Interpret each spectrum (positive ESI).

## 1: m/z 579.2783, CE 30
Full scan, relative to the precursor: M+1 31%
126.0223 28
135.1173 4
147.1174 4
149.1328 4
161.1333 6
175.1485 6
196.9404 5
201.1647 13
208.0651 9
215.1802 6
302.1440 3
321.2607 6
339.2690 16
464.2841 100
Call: Not annotated. Eluted at 349 s.

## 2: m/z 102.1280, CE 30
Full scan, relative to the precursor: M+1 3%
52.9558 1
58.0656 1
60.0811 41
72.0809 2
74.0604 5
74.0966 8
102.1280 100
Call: Composition C6H16N+; not identified further. Likely class: Organonitrogen compounds. Eluted at 349 s.
Peaks:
m/z 60.0811 C3H10N+ loss of C3H6
m/z 72.0809 C4H10N+ loss of C2H6
m/z 74.0966 C4H12N+ loss of C2H4
m/z 102.1280 C6H16N+ precursor

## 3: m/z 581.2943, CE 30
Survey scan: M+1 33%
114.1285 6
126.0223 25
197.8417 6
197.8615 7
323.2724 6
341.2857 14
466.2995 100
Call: Unassigned. Eluted at 351 s.

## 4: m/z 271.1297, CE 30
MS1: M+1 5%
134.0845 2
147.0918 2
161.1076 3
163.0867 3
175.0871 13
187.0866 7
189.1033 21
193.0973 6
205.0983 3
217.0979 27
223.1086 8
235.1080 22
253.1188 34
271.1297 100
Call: C12H19N2O5+; most likely C12H18N2O5 as [M+H]+. No structure assigned. Likely class: Diazines. Eluted at 352 s.
Possible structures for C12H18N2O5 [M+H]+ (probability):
OCC(O)C=Cc1cnc(CC(O)C(O)CO)cn1, p=0.27
not listed, p=0.73
Peaks:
m/z 147.0918 C9H11N2+
m/z 161.1076 C10H13N2+
m/z 163.0867 C9H11N2O+
m/z 175.0871 C10H11N2O+ loss of C2H8O4
m/z 187.0866 C11H11N2O+ loss of CH8O4
m/z 189.1033 C11H13N2O+ loss of CH6O4
m/z 193.0973 C10H13N2O2+ loss of C2H6O3
m/z 205.0983 C11H13N2O2+ loss of CH6O3
m/z 217.0979 C12H13N2O2+ loss of 3 H2O
m/z 223.1086 C11H15N2O3+ loss of CH4O2
m/z 235.1080 C12H15N2O3+ loss of 2 H2O
m/z 253.1188 C12H17N2O4+ loss of H2O
m/z 271.1297 C12H19N2O5+ precursor

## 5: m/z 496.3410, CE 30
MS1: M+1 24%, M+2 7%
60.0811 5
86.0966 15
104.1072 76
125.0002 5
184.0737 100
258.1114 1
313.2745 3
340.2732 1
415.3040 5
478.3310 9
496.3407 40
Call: lysophosphatidylcholine; LPC 16:0; C24H50NO7P; [M+H]+. The spectrum gives chain length, not branching or attachment site. Eluted at 343 s.
Peaks:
m/z 60.0811 C3H10N+
m/z 86.0966 C5H12N+
m/z 104.1072 C5H14NO+
m/z 125.0002 C2H6O4P+
m/z 184.0737 C5H15NO4P+
m/z 478.3310 C24H49NO6P+ loss of H2O
m/z 496.3407 C24H51NO7P+ precursor

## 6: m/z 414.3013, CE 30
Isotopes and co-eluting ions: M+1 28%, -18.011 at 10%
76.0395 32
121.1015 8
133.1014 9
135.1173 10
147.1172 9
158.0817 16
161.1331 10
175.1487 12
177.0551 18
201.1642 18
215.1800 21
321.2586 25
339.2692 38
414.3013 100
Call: Composition C26H40NO3+; not identified further. Likely class: Steroids and steroid derivatives. May be an in-source fragment. Eluted at 352 s.
Peaks:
m/z 76.0395 C2H6NO2+
m/z 121.1015 C9H13+
m/z 133.1014 C10H13+
m/z 135.1173 C10H15+
m/z 147.1172 C11H15+
m/z 158.0817 C7H12NO3+
m/z 161.1331 C12H17+
m/z 175.1487 C13H19+
m/z 177.0551 C10H9O3+
m/z 201.1642 C15H21+
m/z 215.1800 C16H23+
m/z 321.2586 C24H33+ loss of C2H7NO3
m/z 339.2692 C24H35O+ loss of C2H5NO2
m/z 414.3013 C26H40NO3+ precursor

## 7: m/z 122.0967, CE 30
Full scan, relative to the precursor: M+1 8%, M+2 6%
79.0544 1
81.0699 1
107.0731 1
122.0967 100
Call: Composition C8H12N+; not identified further. Eluted at 349 s.
Peaks:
m/z 79.0544 C6H7+ loss of C2H5N
m/z 81.0699 C6H9+ loss of C2H3N
m/z 107.0731 C7H9N+•
m/z 122.0967 C8H12N+ precursor

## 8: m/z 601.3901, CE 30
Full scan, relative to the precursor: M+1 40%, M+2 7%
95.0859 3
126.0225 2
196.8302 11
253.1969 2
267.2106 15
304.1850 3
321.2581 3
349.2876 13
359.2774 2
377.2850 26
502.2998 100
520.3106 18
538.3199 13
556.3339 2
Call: Unassigned. Eluted at 345 s.

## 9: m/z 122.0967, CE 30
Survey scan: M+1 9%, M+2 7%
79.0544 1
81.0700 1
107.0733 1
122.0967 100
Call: Composition C8H12N+; not identified further. Eluted at 343 s.
Peaks:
m/z 79.0544 C6H7+ loss of C2H5N
m/z 81.0700 C6H9+ loss of C2H3N
m/z 107.0733 C7H9N+•
m/z 122.0967 C8H12N+ precursor

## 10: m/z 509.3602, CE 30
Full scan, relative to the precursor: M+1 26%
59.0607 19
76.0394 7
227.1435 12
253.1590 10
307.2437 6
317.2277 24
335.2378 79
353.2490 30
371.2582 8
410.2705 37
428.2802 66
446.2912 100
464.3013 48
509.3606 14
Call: C28H49N2O6+; most likely C28H45NO6 as [M+NH4]+. No structure assigned. Eluted at 347 s.
Possible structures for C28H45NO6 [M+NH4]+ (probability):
CC(CCC(=O)NCCCC(=O)O)C1CCC2C3C(O)CC4CC(O)CCC4(C)C3CC(=O)C12C (in silico), p=0.19
not listed, p=0.81
Peaks:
m/z 59.0607 C2H7N2+
m/z 76.0394 C2H6NO2+
m/z 227.1435 C16H19O+
m/z 253.1590 C18H21O+
m/z 410.2705 C26H36NO3+ loss of C2H13NO3
m/z 428.2802 C26H38NO4+ loss of C2H11NO2
m/z 446.2912 C26H40NO5+ loss of C2H9NO
m/z 464.3013 C26H42NO6+ loss of C2H7N
m/z 509.3606 C28H49N2O6+ precursor

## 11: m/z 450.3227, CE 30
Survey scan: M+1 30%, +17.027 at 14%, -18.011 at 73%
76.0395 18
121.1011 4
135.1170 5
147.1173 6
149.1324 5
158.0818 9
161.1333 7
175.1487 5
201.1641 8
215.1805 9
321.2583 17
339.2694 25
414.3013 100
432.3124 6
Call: [M+H]+ of Glycoursodeoxycholic acid (C26H43NO5); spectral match. CC(CCC(=O)NCC(=O)O)C1CCC2C3C(O)CC4CC(O)CCC4(C)C3CCC12C The isomer glycodeoxycholic acid (CC(CCC(=O)NCC(=O)O)C1CCC2C3CCC4CC(O)CCC4(C)C3CC(O)C12C) fits about as well. (Lipids and lipid-like molecules / Steroids and steroid derivatives). Eluted at 351 s.
Peaks:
m/z 76.0395 C2H6NO2+
m/z 121.1011 C9H13+
m/z 135.1170 C10H15+
m/z 147.1173 C11H15+
m/z 149.1324 C11H17+
m/z 158.0818 C7H12NO3+
m/z 161.1333 C12H17+
m/z 175.1487 C13H19+
m/z 201.1641 C15H21+
m/z 215.1805 C16H23+
m/z 321.2583 C24H33+
m/z 339.2694 C24H35O+
m/z 414.3013 C26H40NO3+ loss of 2 H2O
m/z 432.3124 C26H42NO4+ loss of H2O

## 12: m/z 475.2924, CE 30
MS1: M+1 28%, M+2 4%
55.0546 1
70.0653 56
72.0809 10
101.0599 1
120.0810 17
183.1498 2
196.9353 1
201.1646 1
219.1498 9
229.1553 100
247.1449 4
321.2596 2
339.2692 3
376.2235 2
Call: C25H39N4O5+; most likely C25H38N4O5 as [M+H]+. No structure assigned. Likely class: Polypeptides. Eluted at 352 s.
Possible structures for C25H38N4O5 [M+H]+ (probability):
CCC(C)C(NC(=O)C1CCCN1C(=O)C(Cc1ccccc1)NC(=O)C(N)C(C)C)C(=O)O (in silico), p=0.08
CC(C)CC(NC(=O)C1CCCN1C(=O)C(Cc1ccccc1)NC(=O)C(N)C(C)C)C(=O)O (in silico), p=0.07
not listed, p=0.85
Peaks:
m/z 70.0653 C4H8N+
m/z 72.0809 C4H10N+
m/z 120.0810 C8H10N+
m/z 219.1498 C13H19N2O+
m/z 229.1553 C11H21N2O3+

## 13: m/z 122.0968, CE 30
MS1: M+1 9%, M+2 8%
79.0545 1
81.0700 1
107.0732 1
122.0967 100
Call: Composition C8H12N+; not identified further. Eluted at 346 s.
Peaks:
m/z 79.0545 C6H7+ loss of C2H5N
m/z 81.0700 C6H9+ loss of C2H3N
m/z 107.0732 C7H9N+•
m/z 122.0967 C8H12N+ precursor

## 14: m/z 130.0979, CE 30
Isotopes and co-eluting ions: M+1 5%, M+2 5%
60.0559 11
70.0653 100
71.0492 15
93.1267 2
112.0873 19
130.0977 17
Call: C5H12N3O+; most likely C5H11N3O as [M+H]+. No structure assigned. Eluted at 351 s.
Possible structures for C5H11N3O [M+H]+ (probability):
4-guanidinobutanal, N=C(N)NCCCC=O, p=0.24
2-hydroxypyrrolidine-1-carboximidamide, N=C(N)N1CCCC1O, p=0.15
not listed, p=0.61
Peaks:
m/z 70.0653 C4H8N+ loss of CH4N2O
m/z 71.0492 C4H7O+ loss of CH5N3
m/z 112.0873 C5H10N3+ loss of H2O
m/z 130.0977 C5H12N3O+ precursor

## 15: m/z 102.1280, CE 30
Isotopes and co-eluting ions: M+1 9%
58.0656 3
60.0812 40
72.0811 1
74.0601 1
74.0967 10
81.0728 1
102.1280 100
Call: Composition C6H16N+; not identified further. Likely class: Organonitrogen compounds. Eluted at 345 s.
Peaks:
m/z 58.0656 C3H8N+ loss of C3H8
m/z 60.0812 C3H10N+ loss of C3H6
m/z 74.0967 C4H12N+ loss of C2H4
m/z 102.1280 C6H16N+ precursor

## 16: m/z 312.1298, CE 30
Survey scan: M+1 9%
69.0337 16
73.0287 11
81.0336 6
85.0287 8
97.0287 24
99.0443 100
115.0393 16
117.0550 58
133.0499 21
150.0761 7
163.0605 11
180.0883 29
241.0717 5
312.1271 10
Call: Composition C11H22NO9+; not identified further. Likely class: Organooxygen compounds. Eluted at 349 s.
Peaks:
m/z 69.0337 C4H5O+
m/z 73.0287 C3H5O2+
m/z 81.0336 C5H5O+
m/z 85.0287 C4H5O2+
m/z 97.0287 C5H5O2+
m/z 99.0443 C5H7O2+
m/z 115.0393 C5H7O3+
m/z 117.0550 C5H9O3+
m/z 133.0499 C5H9O4+
m/z 150.0761 C5H12NO4+
m/z 163.0605 C6H11O5+
m/z 241.0717 C11H13O6+ loss of H9NO3
m/z 312.1271 C11H22NO9+ precursor

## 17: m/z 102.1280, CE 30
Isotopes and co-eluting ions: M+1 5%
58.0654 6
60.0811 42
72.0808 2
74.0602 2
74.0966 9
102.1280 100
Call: Composition C6H16N+; not identified further. Likely class: Organonitrogen compounds. Eluted at 342 s.
Peaks:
m/z 58.0654 C3H8N+ loss of C3H8
m/z 60.0811 C3H10N+ loss of C3H6
m/z 72.0808 C4H10N+ loss of C2H6
m/z 74.0966 C4H12N+ loss of C2H4
m/z 102.1280 C6H16N+ precursor

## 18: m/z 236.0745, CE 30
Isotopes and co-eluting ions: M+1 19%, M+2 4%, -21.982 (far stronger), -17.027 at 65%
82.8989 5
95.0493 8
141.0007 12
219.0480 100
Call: C12H10O2S, seen as [M+NH4]+; assigned to Diphenylsulfone, O=S(=O)(c1ccccc1)c1ccccc1. Likely class: Benzene and substituted derivatives. Eluted at 352 s.
Possible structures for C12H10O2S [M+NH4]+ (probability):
Diphenylsulfone, O=S(=O)(c1ccccc1)c1ccccc1, p=0.95
not listed, p=0.05
Peaks:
m/z 95.0493 C6H7O+
m/z 141.0007 C6H5O2S+ loss of C6H9N
m/z 219.0480 C12H11O2S+ loss of NH3

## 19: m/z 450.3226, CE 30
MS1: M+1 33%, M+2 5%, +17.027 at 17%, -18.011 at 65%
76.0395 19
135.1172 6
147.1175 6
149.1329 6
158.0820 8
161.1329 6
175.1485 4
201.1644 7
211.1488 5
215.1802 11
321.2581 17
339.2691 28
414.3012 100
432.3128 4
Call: [M+H]+ of Glycoursodeoxycholic acid (C26H43NO5); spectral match. C(CC(C)C1CCC2C3C(O)CC4CC(O)CCC4(C)C3CCC12C)C(=O)NCC(=O)O The isomer glycodeoxycholic acid (CC(CCC(=O)NCC(=O)O)C1CCC2C3CCC4CC(O)CCC4(C)C3CC(O)C12C) fits about as well. Compound class: Lipids and lipid-like molecules / Steroids and steroid derivatives. Eluted at 347 s.
Peaks:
m/z 76.0395 C2H6NO2+
m/z 135.1172 C10H15+
m/z 147.1175 C11H15+
m/z 149.1329 C11H17+
m/z 158.0820 C7H12NO3+
m/z 161.1329 C12H17+
m/z 175.1485 C13H19+
m/z 201.1644 C15H21+
m/z 211.1488 C16H19+
m/z 215.1802 C16H23+
m/z 321.2581 C24H33+
m/z 339.2691 C24H35O+
m/z 414.3012 C26H40NO3+ loss of 2 H2O
m/z 432.3128 C26H42NO4+ loss of H2O

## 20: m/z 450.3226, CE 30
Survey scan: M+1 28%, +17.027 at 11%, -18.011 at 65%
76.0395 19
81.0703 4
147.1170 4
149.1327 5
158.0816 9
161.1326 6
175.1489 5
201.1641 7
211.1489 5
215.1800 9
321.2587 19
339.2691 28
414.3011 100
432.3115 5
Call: Glycoursodeoxycholic acid, CC(CCC(=O)NCC(=O)O)C1CCC2C3C(O)CC4CC(O)CCC4(C)C3CCC12C or a close isomer (C26H43NO5, [M+H]+). Likely class: Steroids and steroid derivatives. Eluted at 344 s.
Possible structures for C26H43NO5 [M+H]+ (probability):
glycodeoxycholic acid, CC(CCC(=O)NCC(=O)O)C1CCC2C3CCC4CC(O)CCC4(C)C3CC(O)C12C, p=0.30
Glycoursodeoxycholic acid, CC(CCC(=O)NCC(=O)O)C1CCC2C3C(O)CC4CC(O)CCC4(C)C3CCC12C, p=0.11
not listed, p=0.59
Peaks:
m/z 76.0395 C2H6NO2+
m/z 81.0703 C6H9+
m/z 147.1170 C11H15+
m/z 149.1327 C11H17+
m/z 158.0816 C7H12NO3+
m/z 161.1326 C12H17+
m/z 175.1489 C13H19+
m/z 201.1641 C15H21+
m/z 211.1489 C16H19+
m/z 215.1800 C16H23+
m/z 321.2587 C24H33+
m/z 339.2691 C24H35O+
m/z 414.3011 C26H40NO3+ loss of 2 H2O
m/z 432.3115 C26H42NO4+ loss of H2O

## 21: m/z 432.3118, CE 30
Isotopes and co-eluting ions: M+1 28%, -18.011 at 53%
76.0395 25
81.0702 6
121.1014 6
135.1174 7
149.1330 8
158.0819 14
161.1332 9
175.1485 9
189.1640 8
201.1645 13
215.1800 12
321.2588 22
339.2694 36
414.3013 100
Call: Composition C26H42NO4+; not identified further. Likely class: Steroids and steroid derivatives. Eluted at 347 s.
Peaks:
m/z 76.0395 C2H6NO2+
m/z 81.0702 C6H9+
m/z 121.1014 C9H13+
m/z 135.1174 C10H15+
m/z 149.1330 C11H17+
m/z 158.0819 C7H12NO3+
m/z 161.1332 C12H17+
m/z 175.1485 C13H19+
m/z 189.1640 C14H21+
m/z 201.1645 C15H21+
m/z 215.1800 C16H23+
m/z 321.2588 C24H33+
m/z 339.2694 C24H35O+ loss of C2H7NO3
m/z 414.3013 C26H40NO3+ loss of H2O

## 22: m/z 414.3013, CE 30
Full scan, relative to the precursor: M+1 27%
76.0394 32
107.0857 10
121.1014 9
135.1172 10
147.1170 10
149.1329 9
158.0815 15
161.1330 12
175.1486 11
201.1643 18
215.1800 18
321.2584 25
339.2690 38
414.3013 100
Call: Composition C26H40NO3+; not identified further. Likely class: Steroids and steroid derivatives. Eluted at 342 s.
Peaks:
m/z 76.0394 C2H6NO2+
m/z 107.0857 C8H11+
m/z 121.1014 C9H13+
m/z 135.1172 C10H15+
m/z 147.1170 C11H15+
m/z 149.1329 C11H17+
m/z 158.0815 C7H12NO3+
m/z 161.1330 C12H17+
m/z 175.1486 C13H19+
m/z 201.1643 C15H21+
m/z 215.1800 C16H23+
m/z 321.2584 C24H33+ loss of C2H7NO3
m/z 339.2690 C24H35O+ loss of C2H5NO2
m/z 414.3013 C26H40NO3+ precursor

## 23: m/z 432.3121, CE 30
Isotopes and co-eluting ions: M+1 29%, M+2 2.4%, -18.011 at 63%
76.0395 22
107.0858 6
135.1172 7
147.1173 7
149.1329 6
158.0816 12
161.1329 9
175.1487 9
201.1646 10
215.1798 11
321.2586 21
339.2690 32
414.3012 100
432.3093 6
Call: Composition C26H42NO4+; not identified further. Likely class: Steroids and steroid derivatives. Eluted at 343 s.
Peaks:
m/z 76.0395 C2H6NO2+
m/z 107.0858 C8H11+
m/z 135.1172 C10H15+
m/z 147.1173 C11H15+
m/z 149.1329 C11H17+
m/z 158.0816 C7H12NO3+
m/z 161.1329 C12H17+
m/z 175.1487 C13H19+
m/z 201.1646 C15H21+
m/z 215.1798 C16H23+
m/z 321.2586 C24H33+
m/z 339.2690 C24H35O+ loss of C2H7NO3
m/z 414.3012 C26H40NO3+ loss of H2O
m/z 432.3093 C26H42NO4+ precursor

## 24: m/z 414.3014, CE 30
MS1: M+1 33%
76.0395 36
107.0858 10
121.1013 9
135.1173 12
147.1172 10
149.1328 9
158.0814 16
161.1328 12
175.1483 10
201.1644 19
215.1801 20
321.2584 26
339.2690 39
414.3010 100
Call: Composition C26H40NO3+; not identified further. Likely class: Steroids and steroid derivatives. May be an in-source fragment. Eluted at 349 s.
Peaks:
m/z 76.0395 C2H6NO2+
m/z 107.0858 C8H11+
m/z 121.1013 C9H13+
m/z 135.1173 C10H15+
m/z 147.1172 C11H15+
m/z 149.1328 C11H17+
m/z 158.0814 C7H12NO3+
m/z 161.1328 C12H17+
m/z 175.1483 C13H19+
m/z 201.1644 C15H21+
m/z 215.1801 C16H23+
m/z 321.2584 C24H33+ loss of C2H7NO3
m/z 339.2690 C24H35O+ loss of C2H5NO2
m/z 414.3010 C26H40NO3+ precursor

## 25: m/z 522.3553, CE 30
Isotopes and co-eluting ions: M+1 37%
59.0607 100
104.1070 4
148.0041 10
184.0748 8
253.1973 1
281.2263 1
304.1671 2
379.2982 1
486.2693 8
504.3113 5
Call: Composition C28H48N3O6+; not identified further. This ion alone may not settle the call. Eluted at 347 s.
Peaks:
m/z 59.0607 C2H7N2+
m/z 104.1070 C5H14NO+

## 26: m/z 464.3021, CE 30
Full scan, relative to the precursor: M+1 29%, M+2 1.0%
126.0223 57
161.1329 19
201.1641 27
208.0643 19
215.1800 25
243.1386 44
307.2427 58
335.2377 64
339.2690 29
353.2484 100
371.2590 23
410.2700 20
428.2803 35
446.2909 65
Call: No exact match. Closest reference: a known compound, CC(CCC(=O)OCCN)C1CCC2C3C(O)CC4CC(O)CCC4(C)C3CC(=O)C12C ([M+H]+ 450.3214), shifted by +13.9793 (+O -H2). That gives C26H41NO6 ([M+H]+). The link is tentative. Eluted at 343 s.
Peaks:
m/z 161.1329 C12H17+
m/z 243.1386 C16H19O2+
m/z 307.2427 C23H31+
m/z 335.2377 C24H31O+
m/z 353.2484 C24H33O2+
m/z 371.2590 C24H35O3+ loss of C2H7NO3
m/z 410.2700 C26H36NO3+ loss of 3 H2O
m/z 428.2803 C26H38NO4+ loss of 2 H2O
m/z 446.2909 C26H40NO5+ loss of H2O

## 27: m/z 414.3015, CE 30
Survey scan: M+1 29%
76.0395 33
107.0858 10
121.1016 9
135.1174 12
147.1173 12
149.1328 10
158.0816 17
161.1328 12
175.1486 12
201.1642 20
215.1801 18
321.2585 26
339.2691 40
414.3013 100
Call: Composition C26H40NO3+; not identified further. Likely class: Steroids and steroid derivatives. Eluted at 345 s.
Peaks:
m/z 76.0395 C2H6NO2+
m/z 107.0858 C8H11+
m/z 121.1016 C9H13+
m/z 135.1174 C10H15+
m/z 147.1173 C11H15+
m/z 149.1328 C11H17+
m/z 158.0816 C7H12NO3+
m/z 161.1328 C12H17+
m/z 175.1486 C13H19+
m/z 201.1642 C15H21+
m/z 215.1801 C16H23+
m/z 321.2585 C24H33+ loss of C2H7NO3
m/z 339.2691 C24H35O+ loss of C2H5NO2
m/z 414.3013 C26H40NO3+ precursor

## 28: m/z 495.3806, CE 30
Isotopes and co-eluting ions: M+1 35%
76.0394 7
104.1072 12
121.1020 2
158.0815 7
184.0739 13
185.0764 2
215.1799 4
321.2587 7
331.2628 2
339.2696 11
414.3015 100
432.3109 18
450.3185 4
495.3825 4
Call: Tentative composition C28H51N2O5+. Likely class: Steroids and steroid derivatives. Eluted at 342 s.
Peaks:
m/z 76.0394 C2H6NO2+
m/z 104.1072 C5H14NO+
m/z 158.0815 C7H12NO3+
m/z 184.0739 C9H12O4+•
m/z 215.1799 C16H23+
m/z 414.3015 C26H40NO3+ loss of C2H11NO2
m/z 432.3109 C26H42NO4+ loss of C2H9NO
m/z 495.3825 C28H51N2O5+ precursor

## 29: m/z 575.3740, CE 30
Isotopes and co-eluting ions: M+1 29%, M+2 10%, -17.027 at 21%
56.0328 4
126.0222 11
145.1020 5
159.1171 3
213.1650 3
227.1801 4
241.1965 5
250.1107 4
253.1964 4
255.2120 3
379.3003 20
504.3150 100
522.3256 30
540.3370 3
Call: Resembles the [M+NH4]+ spectrum of trihydroxycholestanoic acid (CC(CCCC(C)C1CCC2C3C(O)CC4CC(O)CCC4(C)C3CC(O)C12C)C(=O)O, m/z 468.3684); the precursor differs by +C2H5NO2S. Formula C29H51NO7S, [M+NH4]+. Reads as taurine added as an amide. Treat the relationship as a lead only. Eluted at 342 s.
Peaks:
m/z 145.1020 C11H13+
m/z 159.1171 C12H15+
m/z 213.1650 C16H21+
m/z 227.1801 C17H23+
m/z 241.1965 C18H25+
m/z 253.1964 C19H25+
m/z 255.2120 C19H27+
m/z 504.3150 C29H46NO4S+ loss of H9NO3
m/z 522.3256 C29H48NO5S+ loss of 2 H2O + NH3
m/z 540.3370 C29H50NO6S+ loss of H2O + NH3

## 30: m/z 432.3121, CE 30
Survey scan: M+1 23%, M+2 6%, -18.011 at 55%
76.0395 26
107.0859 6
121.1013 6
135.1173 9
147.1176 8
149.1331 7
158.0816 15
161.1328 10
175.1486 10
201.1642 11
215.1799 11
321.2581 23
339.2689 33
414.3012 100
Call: Composition C26H42NO4+; not identified further. Likely class: Steroids and steroid derivatives. Eluted at 350 s.
Peaks:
m/z 76.0395 C2H6NO2+
m/z 107.0859 C8H11+
m/z 121.1013 C9H13+
m/z 135.1173 C10H15+
m/z 147.1176 C11H15+
m/z 149.1331 C11H17+
m/z 158.0816 C7H12NO3+
m/z 161.1328 C12H17+
m/z 175.1486 C13H19+
m/z 201.1642 C15H21+
m/z 215.1799 C16H23+
m/z 321.2581 C24H33+
m/z 339.2689 C24H35O+ loss of C2H7NO3
m/z 414.3012 C26H40NO3+ loss of H2O

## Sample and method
Source: Homo sapiens
Instrument: Thermo Q Exactive Plus Orbitrap
Time: time point 16
Method: HILIC, positive mode
Material: jejunum lumen supernatant
Sample metadata: factor: Time point 16
Study: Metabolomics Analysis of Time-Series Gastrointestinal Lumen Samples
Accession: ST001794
